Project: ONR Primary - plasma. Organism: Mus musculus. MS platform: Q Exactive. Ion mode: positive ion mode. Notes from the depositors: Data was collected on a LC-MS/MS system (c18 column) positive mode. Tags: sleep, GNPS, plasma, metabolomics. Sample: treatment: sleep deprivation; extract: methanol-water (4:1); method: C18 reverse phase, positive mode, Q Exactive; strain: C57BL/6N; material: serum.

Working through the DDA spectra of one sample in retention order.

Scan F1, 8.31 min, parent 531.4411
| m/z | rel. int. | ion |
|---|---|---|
| 59.0496 | 10 | C3H7O+ |
| 69.0703 | 5 | C5H9+ |
| 81.0700 | 11 | C6H9+ |
| 95.0857 | 13 | C7H11+ |
| 119.0856 | 100 | C9H11+ |
| 133.0651 | 5 | C9H9O+ |
| 250.1774 | 5 |  |
| 531.4468 | 21 | C34H59O4+ precursor |
Formula only (level 4): ion C34H59O4+; adduct uncertain.

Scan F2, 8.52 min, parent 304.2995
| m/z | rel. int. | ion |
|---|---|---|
| 58.0657 | 19 | C3H8N+ |
| 91.0543 | 56 | C7H7+ |
| 212.2373 | 27 | C14H30N+ loss of C7H8 |
| 304.2994 | 100 | C21H38N+ precursor |
Composition C21H38N+; not identified further.

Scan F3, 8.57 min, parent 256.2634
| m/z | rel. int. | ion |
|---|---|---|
| 55.0548 | 5 | C4H7+ |
| 57.0705 | 3 | C4H9+ |
| 69.0702 | 13 | C5H9+ |
| 83.0857 | 6 | C6H11+ |
| 84.0809 | 13 | C5H10N+ |
| 85.1017 | 3 | C6H13+ |
| 95.0855 | 3 | C7H11+ |
| 97.1014 | 5 | C7H13+ |
| 140.0681 | 6 |  |
| 215.0471 | 3 |  |
| 240.1639 | 3 |  |
| 256.2633 | 100 | C16H34NO+ precursor |
Composition C16H34NO+; not identified further.

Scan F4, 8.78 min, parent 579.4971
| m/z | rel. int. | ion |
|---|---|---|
| 57.0703 | 15 | C4H9+ |
| 59.0496 | 29 | C3H7O+ |
| 67.0547 | 52 | C5H7+ |
| 69.0703 | 62 | C5H9+ |
| 71.0859 | 27 | C5H11+ |
| 81.0701 | 95 | C6H9+ |
| 83.0855 | 51 | C6H11+ |
| 93.0701 | 17 | C7H9+ |
| 95.0856 | 100 | C7H11+ |
| 97.1014 | 52 | C7H13+ |
| 107.0858 | 12 | C8H11+ |
| 109.1014 | 72 | C8H13+ |
| 121.1012 | 32 | C9H13+ |
| 123.1166 | 28 | C9H15+ |
| 133.1014 | 12 | C10H13+ |
| 137.1322 | 12 | C10H17+ |
| 173.1170 | 17 | C9H17O3+ |
| 561.4882 | 50 | C36H65O4+ loss of H2O |
Composition C36H67O5+; not identified further.

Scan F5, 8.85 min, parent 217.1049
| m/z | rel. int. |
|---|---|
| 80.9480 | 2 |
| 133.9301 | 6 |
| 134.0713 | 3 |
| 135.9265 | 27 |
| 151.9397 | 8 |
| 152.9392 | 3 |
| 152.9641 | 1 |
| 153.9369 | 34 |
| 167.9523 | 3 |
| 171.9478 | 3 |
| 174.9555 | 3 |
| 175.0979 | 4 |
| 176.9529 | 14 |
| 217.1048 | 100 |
No annotation.

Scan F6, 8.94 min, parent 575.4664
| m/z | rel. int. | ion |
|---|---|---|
| 59.0497 | 54 | C3H7O+ |
| 67.0546 | 32 | C5H7+ |
| 69.0703 | 26 | C5H9+ |
| 71.0858 | 23 | C5H11+ |
| 81.0701 | 49 | C6H9+ |
| 83.0855 | 26 | C6H11+ |
| 93.0699 | 25 | C7H9+ |
| 95.0856 | 47 | C7H11+ |
| 97.1012 | 34 | C7H13+ |
| 107.0856 | 33 | C8H11+ |
| 109.1012 | 32 | C8H13+ |
| 119.0860 | 23 | C9H11+ |
| 121.1013 | 30 | C9H13+ |
| 125.0963 | 27 | C8H13O+ |
| 133.1012 | 21 | C10H13+ |
| 389.3409 | 20 | C26H45O2+ |
| 557.4570 | 41 | C36H61O4+ loss of H2O |
| 575.4659 | 100 | C36H63O5+ precursor |
Best ion formula, uncertain: C36H63O5+.

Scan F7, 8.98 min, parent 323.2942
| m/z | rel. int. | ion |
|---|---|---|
| 69.0703 | 14 | C5H9+ |
| 71.0859 | 5 | C5H11+ |
| 81.0700 | 5 | C6H9+ |
| 83.0855 | 8 | C6H11+ |
| 97.1012 | 8 | C7H13+ |
| 113.0598 | 100 | C6H9O2+ |
| 208.8844 | 4 |  |
| 213.8888 | 4 |  |
| 231.8997 | 9 |  |
| 241.8834 | 14 |  |
| 259.8949 | 12 |  |
| 282.9108 | 11 |  |
| 323.2953 | 4 | C21H39O2+ precursor |
Composition C21H39O2+; not identified further.

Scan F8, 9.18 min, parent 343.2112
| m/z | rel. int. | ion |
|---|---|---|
| 67.0547 | 23 | C5H7+ |
| 93.0699 | 31 | C7H9+ |
| 95.0856 | 84 | C7H11+ |
| 97.1013 | 23 | C7H13+ |
| 99.0805 | 27 | C6H11O+ |
| 109.1013 | 100 | C8H13+ |
| 121.1010 | 11 | C9H13+ |
| 125.0961 | 24 | C8H13O+ |
| 135.1165 | 20 | C10H15+ |
| 137.0962 | 24 | C9H13O+ |
| 145.1016 | 19 | C11H13+ |
| 155.1067 | 53 | C9H15O2+ |
| 163.1120 | 41 | C11H15O+ |
| 171.1013 | 19 | C9H15O3+ |
| 189.1120 | 42 | C9H17O4+ |
| 227.1268 | 41 |  |
| 283.2620 | 56 |  |
| 325.2006 | 26 | C18H29O5+ loss of H2O |
Composition C18H31O6+; not identified further.

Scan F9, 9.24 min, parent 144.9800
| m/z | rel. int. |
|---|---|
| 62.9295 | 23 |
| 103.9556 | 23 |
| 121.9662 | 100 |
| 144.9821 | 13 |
No confident match or formula.

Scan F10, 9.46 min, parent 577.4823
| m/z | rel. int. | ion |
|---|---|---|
| 55.0548 | 32 | C4H7+ |
| 57.0704 | 27 | C4H9+ |
| 59.0496 | 86 | C3H7O+ |
| 67.0546 | 63 | C5H7+ |
| 69.0701 | 52 | C5H9+ |
| 71.0858 | 25 | C5H11+ |
| 81.0701 | 85 | C6H9+ |
| 83.0857 | 47 | C6H11+ |
| 93.0699 | 29 | C7H9+ |
| 95.0855 | 100 | C7H11+ |
| 97.1014 | 57 | C7H13+ |
| 107.0858 | 33 | C8H11+ |
| 109.1012 | 65 | C8H13+ |
| 119.0853 | 24 | C9H11+ |
| 121.1010 | 43 | C9H13+ |
| 125.0961 | 31 | C8H13O+ |
| 135.1168 | 35 | C10H15+ |
| 559.4713 | 43 | C36H63O4+ loss of H2O |
Best ion formula, uncertain: C36H65O5+. Another ion of the same compound would help confirm this.
